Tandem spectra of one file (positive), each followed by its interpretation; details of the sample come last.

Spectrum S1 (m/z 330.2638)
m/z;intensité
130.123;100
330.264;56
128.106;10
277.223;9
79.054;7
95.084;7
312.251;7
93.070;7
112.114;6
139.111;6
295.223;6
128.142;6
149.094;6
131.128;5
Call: Composition C18H36NO4+; not identified further. Confidence 0.99. RT 3.7 min.
Peaks: 79.054: C6H7+ | 93.070: C7H9+ | 95.084: C7H11+ | 128.106: C7H14NO+ | 128.142: C8H18N+ | 130.123: C7H16NO+ | 139.111: C9H15O+ | 312.251: C18H34NO3+ (loss of H2O) | 330.264: C18H36NO4+ precursor

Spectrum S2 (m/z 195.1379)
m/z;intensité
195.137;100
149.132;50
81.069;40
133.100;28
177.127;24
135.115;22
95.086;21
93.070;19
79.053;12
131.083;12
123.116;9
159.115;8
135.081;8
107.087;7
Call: Composition C12H19O2+; not identified further. Confidence 1.00. RT 4.0 min.
Peaks: 79.053: C6H7+ | 81.069: C6H9+ | 93.070: C7H9+ | 95.086: C7H11+ | 123.116: C9H15+ (loss of C3H4O2) | 133.100: C10H13+ (loss of C2H6O2) | 135.081: C9H11O+ (loss of C3H8O) | 149.132: C11H17+ (loss of CH2O2) | 177.127: C12H17O+ (loss of H2O) | 195.137: C12H19O2+ precursor

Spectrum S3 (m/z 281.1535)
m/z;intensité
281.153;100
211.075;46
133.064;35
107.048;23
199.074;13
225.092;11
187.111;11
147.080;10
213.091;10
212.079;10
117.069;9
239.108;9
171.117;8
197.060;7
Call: Best ion formula, uncertain: C19H21O2+. Confidence 0.85. RT 4.4 min.
Peaks: 107.048: C7H7O+ | 117.069: C9H9+ | 133.064: C9H9O+ | 147.080: C10H11O+ | 171.117: C13H15+ | 187.111: C13H15O+ (loss of C6H6O) | 197.060: C13H9O2+ (loss of C6H12) | 199.074: C13H11O2+ (loss of C6H10) | 211.075: C14H11O2+ (loss of C5H10) | 213.091: C14H13O2+ (loss of C5H8) | 281.153: C19H21O2+ precursor
